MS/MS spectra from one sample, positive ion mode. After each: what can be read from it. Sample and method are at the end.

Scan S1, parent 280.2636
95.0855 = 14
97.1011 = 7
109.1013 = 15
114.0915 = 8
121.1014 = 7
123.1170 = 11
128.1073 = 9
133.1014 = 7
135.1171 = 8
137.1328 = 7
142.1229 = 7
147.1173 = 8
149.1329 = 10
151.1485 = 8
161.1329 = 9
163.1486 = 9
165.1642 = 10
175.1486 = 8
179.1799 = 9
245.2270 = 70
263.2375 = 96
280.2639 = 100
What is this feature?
Composition C18H34NO+; not identified further. Confidence 1.00. Retention 501 s.
Peaks:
- 95.0855 C7H11+ loss of C11H23NO
- 97.1011 C7H13+ loss of C11H21NO
- 109.1013 C8H13+ loss of C10H21NO
- 114.0915 C6H12NO+ loss of C12H22
- 121.1014 C9H13+ loss of C9H21NO
- 123.1170 C9H15+ loss of C9H19NO
- 128.1073 C7H14NO+ loss of C11H20
- 133.1014 C10H13+ loss of C8H21NO
- 135.1171 C10H15+ loss of C8H19NO
- 137.1328 C10H17+ loss of C8H17NO
- 142.1229 C8H16NO+ loss of C10H18
- 147.1173 C11H15+ loss of C7H19NO
- 149.1329 C11H17+ loss of C7H17NO
- 151.1485 C11H19+ loss of C7H15NO
- 163.1486 C12H19+ loss of C6H15NO
- 165.1642 C12H21+ loss of C6H13NO
- 179.1799 C13H23+ loss of C5H11NO
- 245.2270 C18H29+ loss of H2O + NH3
- 263.2375 C18H31O+ loss of NH3
- 280.2639 precursor

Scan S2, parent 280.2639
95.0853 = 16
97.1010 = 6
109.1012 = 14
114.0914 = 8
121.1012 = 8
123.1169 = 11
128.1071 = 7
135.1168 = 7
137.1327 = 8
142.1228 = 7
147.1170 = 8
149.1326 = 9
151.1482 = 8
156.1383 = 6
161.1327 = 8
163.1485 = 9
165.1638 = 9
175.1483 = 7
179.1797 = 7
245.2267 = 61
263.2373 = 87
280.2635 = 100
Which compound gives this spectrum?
Composition C18H34NO+; not identified further. Confidence 1.00. Retention 510 s.
Peaks:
- 95.0853 C7H11+ loss of C11H23NO
- 97.1010 C7H13+ loss of C11H21NO
- 109.1012 C8H13+ loss of C10H21NO
- 114.0914 C6H12NO+ loss of C12H22
- 121.1012 C9H13+ loss of C9H21NO
- 123.1169 C9H15+ loss of C9H19NO
- 128.1071 C7H14NO+ loss of C11H20
- 135.1168 C10H15+ loss of C8H19NO
- 137.1327 C10H17+ loss of C8H17NO
- 142.1228 C8H16NO+ loss of C10H18
- 147.1170 C11H15+ loss of C7H19NO
- 149.1326 C11H17+ loss of C7H17NO
- 151.1482 C11H19+ loss of C7H15NO
- 156.1383 C9H18NO+ loss of C9H16
- 163.1485 C12H19+ loss of C6H15NO
- 165.1638 C12H21+ loss of C6H13NO
- 179.1797 C13H23+ loss of C5H11NO
- 245.2267 C18H29+ loss of H2O + NH3
- 263.2373 C18H31O+ loss of NH3
- 280.2635 precursor

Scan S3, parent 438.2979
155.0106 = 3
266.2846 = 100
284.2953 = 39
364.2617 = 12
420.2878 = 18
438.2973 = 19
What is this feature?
Lipid LPE O-16:1 (C21H44NO6P, [M+H]+), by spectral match. The chain is known only by its carbons and double bonds. Belongs to ether lysophosphatidylethanolamine. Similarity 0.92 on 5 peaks. Retention 511 s.
Peaks:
- 155.0106 C3H8O5P+
- 266.2846 C18H36N+ loss of C3H9O6P
- 284.2953 C18H38NO+ loss of C3H7O5P
- 364.2617 C18H39NO4P+ loss of C3H6O2
- 420.2878 C21H43NO5P+ loss of H2O
- 438.2973 precursor

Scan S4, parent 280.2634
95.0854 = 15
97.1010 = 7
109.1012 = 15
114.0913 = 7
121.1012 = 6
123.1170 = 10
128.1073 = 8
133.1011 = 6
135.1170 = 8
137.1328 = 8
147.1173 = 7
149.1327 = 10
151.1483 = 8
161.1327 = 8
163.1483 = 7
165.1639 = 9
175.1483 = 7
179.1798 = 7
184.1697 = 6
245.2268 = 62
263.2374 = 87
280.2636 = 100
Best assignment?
Composition C18H34NO+; not identified further. Class: Fatty Acyls. Confidence 1.00. Retention 521 s.
Peaks:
- 95.0854 C7H11+ loss of C11H23NO
- 97.1010 C7H13+ loss of C11H21NO
- 109.1012 C8H13+ loss of C10H21NO
- 114.0913 C6H12NO+ loss of C12H22
- 121.1012 C9H13+ loss of C9H21NO
- 123.1170 C9H15+ loss of C9H19NO
- 128.1073 C7H14NO+ loss of C11H20
- 133.1011 C10H13+ loss of C8H21NO
- 135.1170 C10H15+ loss of C8H19NO
- 137.1328 C10H17+ loss of C8H17NO
- 147.1173 C11H15+ loss of C7H19NO
- 149.1327 C11H17+ loss of C7H17NO
- 151.1483 C11H19+ loss of C7H15NO
- 163.1483 C12H19+ loss of C6H15NO
- 165.1639 C12H21+ loss of C6H13NO
- 179.1798 C13H23+ loss of C5H11NO
- 184.1697 C11H22NO+ loss of C7H12
- 245.2268 C18H29+ loss of H2O + NH3
- 263.2374 C18H31O+ loss of NH3
- 280.2636 precursor

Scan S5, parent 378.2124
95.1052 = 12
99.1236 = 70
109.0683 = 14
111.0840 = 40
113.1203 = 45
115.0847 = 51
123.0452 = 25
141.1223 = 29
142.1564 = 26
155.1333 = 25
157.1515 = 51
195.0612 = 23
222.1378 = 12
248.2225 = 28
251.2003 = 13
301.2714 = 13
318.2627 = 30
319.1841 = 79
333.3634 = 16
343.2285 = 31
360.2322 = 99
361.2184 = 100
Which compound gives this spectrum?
Not annotated. Retention 524 s.

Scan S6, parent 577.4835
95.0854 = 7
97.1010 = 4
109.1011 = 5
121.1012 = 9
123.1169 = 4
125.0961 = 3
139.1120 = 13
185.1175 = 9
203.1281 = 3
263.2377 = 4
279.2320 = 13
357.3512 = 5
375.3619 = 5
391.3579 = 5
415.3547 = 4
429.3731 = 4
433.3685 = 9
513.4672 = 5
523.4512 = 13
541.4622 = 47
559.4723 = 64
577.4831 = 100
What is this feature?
Composition C36H65O5+; not identified further. Confidence 0.99. Retention 540 s.
Peaks:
- 95.0854 C7H11+
- 97.1010 C7H13+
- 109.1011 C8H13+
- 121.1012 C9H13+
- 123.1169 C9H15+
- 125.0961 C8H13O+
- 139.1120 C9H15O+
- 185.1175 C10H17O3+
- 203.1281 C10H19O4+
- 263.2377 C18H31O+
- 279.2320 C18H31O2+
- 357.3512 C26H45+
- 375.3619 C26H47O+
- 391.3579 C26H47O2+ loss of C10H18O3
- 429.3731 C29H49O2+ loss of C7H16O3
- 433.3685 C28H49O3+ loss of C8H16O2
- 513.4672 C35H61O2+ loss of CH2O2 + H2O
- 523.4512 C36H59O2+ loss of 3 H2O
- 541.4622 C36H61O3+ loss of 2 H2O
- 559.4723 C36H63O4+ loss of H2O
- 577.4831 precursor

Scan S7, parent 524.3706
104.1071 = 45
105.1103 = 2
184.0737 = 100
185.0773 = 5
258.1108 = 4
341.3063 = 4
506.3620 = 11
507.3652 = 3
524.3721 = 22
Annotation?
Fragments are those of a lysophosphatidylcholine. Mass fits LPC 18:0, C26H54NO7P, as [M+H]+. Retention 545 s.
Peaks:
- 104.1071 C5H14NO+
- 184.0737 C5H15NO4P+
- 506.3620 C26H53NO6P+ loss of H2O
- 524.3721 precursor

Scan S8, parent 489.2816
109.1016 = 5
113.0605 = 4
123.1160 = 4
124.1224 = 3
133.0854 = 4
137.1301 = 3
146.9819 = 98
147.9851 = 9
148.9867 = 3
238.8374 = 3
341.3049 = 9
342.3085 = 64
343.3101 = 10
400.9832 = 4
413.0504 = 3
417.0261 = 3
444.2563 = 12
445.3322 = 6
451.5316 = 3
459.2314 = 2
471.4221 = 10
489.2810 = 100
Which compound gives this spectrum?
Unassigned. Retention 546 s.

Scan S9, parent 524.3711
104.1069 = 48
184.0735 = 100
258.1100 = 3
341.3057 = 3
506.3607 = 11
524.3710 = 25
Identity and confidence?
lysophosphatidylcholine; LPC 18:0; C26H54NO7P; [M+H]+. Branching and the place of the chain on the backbone are not determined. Retention 562 s.
Peaks:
- 104.1069 C5H14NO+
- 184.0735 C5H15NO4P+
- 506.3607 C26H53NO6P+ loss of H2O
- 524.3710 precursor

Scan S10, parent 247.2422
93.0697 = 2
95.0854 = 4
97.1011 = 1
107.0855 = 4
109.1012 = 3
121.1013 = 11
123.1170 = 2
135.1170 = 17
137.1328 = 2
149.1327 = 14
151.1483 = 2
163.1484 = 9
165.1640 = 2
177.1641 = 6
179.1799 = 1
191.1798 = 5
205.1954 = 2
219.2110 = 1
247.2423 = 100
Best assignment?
Composition C18H31+; not identified further. May be an in-source fragment. Confidence 1.00. Retention 580 s.
Peaks:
- 93.0697 C7H9+ loss of C11H22
- 95.0854 C7H11+ loss of C11H20
- 97.1011 C7H13+ loss of C11H18
- 107.0855 C8H11+ loss of C10H20
- 109.1012 C8H13+ loss of C10H18
- 121.1013 C9H13+ loss of C9H18
- 123.1170 C9H15+ loss of C9H16
- 135.1170 C10H15+ loss of C8H16
- 137.1328 C10H17+ loss of C8H14
- 149.1327 C11H17+ loss of C7H14
- 151.1483 C11H19+ loss of C7H12
- 163.1484 C12H19+ loss of C6H12
- 165.1640 C12H21+ loss of C6H10
- 177.1641 C13H21+ loss of C5H10
- 179.1799 C13H23+ loss of C5H8
- 191.1798 C14H23+ loss of C4H8
- 205.1954 C15H25+ loss of C3H6
- 247.2423 precursor

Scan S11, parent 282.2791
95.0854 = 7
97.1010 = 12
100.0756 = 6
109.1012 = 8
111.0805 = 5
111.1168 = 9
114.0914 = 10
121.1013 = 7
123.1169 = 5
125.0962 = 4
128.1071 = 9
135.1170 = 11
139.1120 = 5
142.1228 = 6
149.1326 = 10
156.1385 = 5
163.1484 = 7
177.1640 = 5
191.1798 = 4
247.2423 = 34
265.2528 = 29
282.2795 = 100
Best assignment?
Composition C18H36NO+; not identified further. Class: Fatty Acyls. Confidence 1.00. Retention 583 s.
Peaks:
- 95.0854 C7H11+ loss of C11H25NO
- 97.1010 C7H13+ loss of C11H23NO
- 100.0756 C5H10NO+ loss of C13H26
- 109.1012 C8H13+ loss of C10H23NO
- 111.0805 C7H11O+ loss of C11H25N
- 111.1168 C8H15+ loss of C10H21NO
- 114.0914 C6H12NO+ loss of C12H24
- 121.1013 C9H13+ loss of C9H23NO
- 123.1169 C9H15+ loss of C9H21NO
- 125.0962 C8H13O+ loss of C10H23N
- 128.1071 C7H14NO+ loss of C11H22
- 135.1170 C10H15+ loss of C8H21NO
- 139.1120 C9H15O+ loss of C9H21N
- 142.1228 C8H16NO+ loss of C10H20
- 149.1326 C11H17+ loss of C7H19NO
- 156.1385 C9H18NO+ loss of C9H18
- 247.2423 C18H31+ loss of H2O + NH3
- 265.2528 C18H33O+ loss of NH3
- 282.2795 precursor

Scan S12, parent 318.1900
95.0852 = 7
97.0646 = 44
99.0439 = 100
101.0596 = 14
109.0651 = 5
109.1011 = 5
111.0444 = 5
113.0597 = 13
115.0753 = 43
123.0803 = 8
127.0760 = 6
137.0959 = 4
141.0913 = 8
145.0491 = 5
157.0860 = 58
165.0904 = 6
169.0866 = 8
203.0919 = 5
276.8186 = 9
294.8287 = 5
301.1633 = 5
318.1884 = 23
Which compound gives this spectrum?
C15H28NO6+; most likely C15H24O6 as [M+NH4]+. No structure assigned. Confidence 0.93. Retention 595 s.
Peaks:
- 95.0852 C7H11+
- 97.0646 C6H9O+
- 99.0439 C5H7O2+
- 101.0596 C5H9O2+
- 109.0651 C7H9O+
- 109.1011 C8H13+
- 111.0444 C6H7O2+
- 113.0597 C6H9O2+
- 115.0753 C6H11O2+
- 123.0803 C8H11O+ loss of C7H17NO5
- 127.0760 C7H11O2+ loss of C8H17NO4
- 137.0959 C9H13O+ loss of C6H15NO5
- 141.0913 C8H13O2+ loss of C7H15NO4
- 145.0491 C6H9O4+ loss of C9H19NO2
- 157.0860 C8H13O3+ loss of C7H15NO3
- 165.0904 C10H13O2+ loss of C5H15NO4
- 169.0866 C9H13O3+ loss of C6H15NO3
- 203.0919 C9H15O5+ loss of C6H13NO
- 301.1633 C15H25O6+ loss of NH3
- 318.1884 precursor

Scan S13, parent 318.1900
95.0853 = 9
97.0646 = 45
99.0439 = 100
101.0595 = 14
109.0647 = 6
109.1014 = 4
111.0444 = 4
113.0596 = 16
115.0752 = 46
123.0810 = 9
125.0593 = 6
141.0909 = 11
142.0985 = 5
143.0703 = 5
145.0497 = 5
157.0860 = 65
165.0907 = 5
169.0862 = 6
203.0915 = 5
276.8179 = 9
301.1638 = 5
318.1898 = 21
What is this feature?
C15H28NO6+; most likely C15H24O6 as [M+NH4]+. No structure assigned. Confidence 0.93. Retention 607 s.
Peaks:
- 95.0853 C7H11+
- 97.0646 C6H9O+
- 99.0439 C5H7O2+
- 101.0595 C5H9O2+
- 109.0647 C7H9O+
- 109.1014 C8H13+
- 111.0444 C6H7O2+
- 113.0596 C6H9O2+
- 115.0752 C6H11O2+
- 123.0810 C8H11O+ loss of C7H17NO5
- 125.0593 C7H9O2+ loss of C8H19NO4
- 141.0909 C8H13O2+ loss of C7H15NO4
- 143.0703 C7H11O3+ loss of C8H17NO3
- 145.0497 C6H9O4+ loss of C9H19NO2
- 157.0860 C8H13O3+ loss of C7H15NO3
- 165.0907 C10H13O2+ loss of C5H15NO4
- 169.0862 C9H13O3+ loss of C6H15NO3
- 203.0915 C9H15O5+ loss of C6H13NO
- 301.1638 C15H25O6+ loss of NH3
- 318.1898 precursor

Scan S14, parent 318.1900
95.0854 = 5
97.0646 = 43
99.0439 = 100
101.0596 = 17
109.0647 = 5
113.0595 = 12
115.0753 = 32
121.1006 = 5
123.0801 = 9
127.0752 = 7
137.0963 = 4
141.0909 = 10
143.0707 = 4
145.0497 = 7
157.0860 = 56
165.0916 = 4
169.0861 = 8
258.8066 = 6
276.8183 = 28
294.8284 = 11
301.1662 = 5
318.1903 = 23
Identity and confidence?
C15H28NO6+; most likely C15H24O6 as [M+NH4]+. No structure assigned. Confidence 0.92. Retention 617 s.
Peaks:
- 95.0854 C7H11+
- 97.0646 C6H9O+
- 99.0439 C5H7O2+
- 101.0596 C5H9O2+
- 109.0647 C7H9O+
- 113.0595 C6H9O2+
- 115.0753 C6H11O2+
- 121.1006 C9H13+ loss of C6H15NO6
- 123.0801 C8H11O+ loss of C7H17NO5
- 127.0752 C7H11O2+ loss of C8H17NO4
- 141.0909 C8H13O2+ loss of C7H15NO4
- 145.0497 C6H9O4+ loss of C9H19NO2
- 157.0860 C8H13O3+ loss of C7H15NO3
- 165.0916 C10H13O2+ loss of C5H15NO4
- 169.0861 C9H13O3+ loss of C6H15NO3
- 318.1903 precursor

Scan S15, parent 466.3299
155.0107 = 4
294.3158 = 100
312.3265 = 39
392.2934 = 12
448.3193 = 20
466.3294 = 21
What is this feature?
C23H49NO6P+; most likely C23H48NO6P as [M+H]+. No structure assigned. Class: Glycerophospholipids. Confidence 0.98. Retention 622 s.
Peaks:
- 294.3158 C20H40N+ loss of C3H9O6P
- 312.3265 C20H42NO+ loss of C3H7O5P
- 392.2934 C20H43NO4P+ loss of C3H6O2
- 448.3193 C23H47NO5P+ loss of H2O
- 466.3294 precursor

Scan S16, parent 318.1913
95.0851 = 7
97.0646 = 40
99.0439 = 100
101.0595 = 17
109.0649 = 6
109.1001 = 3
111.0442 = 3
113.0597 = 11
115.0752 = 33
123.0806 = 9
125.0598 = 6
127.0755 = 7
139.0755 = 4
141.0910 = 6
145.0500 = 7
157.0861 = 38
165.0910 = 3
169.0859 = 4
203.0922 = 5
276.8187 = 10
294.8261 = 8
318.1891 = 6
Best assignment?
C15H28NO6+; most likely C15H24O6 as [M+NH4]+. No structure assigned. Confidence 0.93. Retention 629 s.
Peaks:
- 95.0851 C7H11+
- 97.0646 C6H9O+
- 99.0439 C5H7O2+
- 101.0595 C5H9O2+
- 109.0649 C7H9O+
- 113.0597 C6H9O2+
- 115.0752 C6H11O2+
- 123.0806 C8H11O+ loss of C7H17NO5
- 125.0598 C7H9O2+ loss of C8H19NO4
- 127.0755 C7H11O2+ loss of C8H17NO4
- 141.0910 C8H13O2+ loss of C7H15NO4
- 145.0500 C6H9O4+ loss of C9H19NO2
- 157.0861 C8H13O3+ loss of C7H15NO3
- 169.0859 C9H13O3+ loss of C6H15NO3
- 203.0922 C9H15O5+ loss of C6H13NO
- 318.1891 precursor

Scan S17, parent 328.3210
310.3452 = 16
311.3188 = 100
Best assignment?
Composition C20H42NO2+; not identified further. Confidence 0.95. Retention 666 s.

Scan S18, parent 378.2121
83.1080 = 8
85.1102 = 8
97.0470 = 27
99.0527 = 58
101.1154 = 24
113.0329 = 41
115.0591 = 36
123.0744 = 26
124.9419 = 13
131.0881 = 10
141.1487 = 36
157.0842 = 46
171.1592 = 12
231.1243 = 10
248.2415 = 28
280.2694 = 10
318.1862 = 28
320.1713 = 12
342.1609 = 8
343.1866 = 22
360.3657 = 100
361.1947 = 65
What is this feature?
Unknown. Retention 678 s.

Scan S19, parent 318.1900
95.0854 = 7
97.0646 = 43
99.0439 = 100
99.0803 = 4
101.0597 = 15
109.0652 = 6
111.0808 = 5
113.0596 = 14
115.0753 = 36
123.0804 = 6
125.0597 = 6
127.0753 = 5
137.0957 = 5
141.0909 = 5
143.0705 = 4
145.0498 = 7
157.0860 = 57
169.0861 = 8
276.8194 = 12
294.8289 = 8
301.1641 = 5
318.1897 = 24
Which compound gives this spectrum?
C15H28NO6+; most likely C15H24O6 as [M+NH4]+. No structure assigned. Confidence 0.92. Retention 702 s.
Peaks:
- 95.0854 C7H11+
- 97.0646 C6H9O+
- 99.0439 C5H7O2+
- 99.0803 C6H11O+
- 101.0597 C5H9O2+
- 109.0652 C7H9O+
- 111.0808 C7H11O+
- 113.0596 C6H9O2+
- 115.0753 C6H11O2+
- 123.0804 C8H11O+ loss of C7H17NO5
- 125.0597 C7H9O2+ loss of C8H19NO4
- 127.0753 C7H11O2+ loss of C8H17NO4
- 137.0957 C9H13O+ loss of C6H15NO5
- 141.0909 C8H13O2+ loss of C7H15NO4
- 143.0705 C7H11O3+ loss of C8H17NO3
- 145.0498 C6H9O4+ loss of C9H19NO2
- 157.0860 C8H13O3+ loss of C7H15NO3
- 169.0861 C9H13O3+ loss of C6H15NO3
- 301.1641 C15H25O6+ loss of NH3
- 318.1897 precursor

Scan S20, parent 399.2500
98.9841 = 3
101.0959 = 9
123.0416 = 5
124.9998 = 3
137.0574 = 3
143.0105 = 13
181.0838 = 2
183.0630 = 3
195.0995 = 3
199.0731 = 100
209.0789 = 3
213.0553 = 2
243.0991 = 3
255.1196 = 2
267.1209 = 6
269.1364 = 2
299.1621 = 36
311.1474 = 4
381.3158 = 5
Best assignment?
Tentative: Tri(butoxyethyl)phosphate (C18H39O7P, [M+H]+), C(COCCCC)OP(=O)(OCCOCCCC)OCCOCCCC, or a close isomer. Class: Organic phosphoric acids and derivatives. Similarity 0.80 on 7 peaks. Retention 705 s.
Peaks:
- 98.9841 H4O4P+
- 101.0959 C6H13O+
- 124.9998 C2H6O4P+
- 143.0105 C2H8O5P+
- 199.0731 C6H16O5P+
- 243.0991 C8H20O6P+ loss of C10H20O
- 299.1621 C12H28O6P+ loss of C6H12O

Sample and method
Acquired on: LTQ Velos ETD
Method: LC-MS/MS lipidomics, positive mode
Run type: pooled QC
Dataset: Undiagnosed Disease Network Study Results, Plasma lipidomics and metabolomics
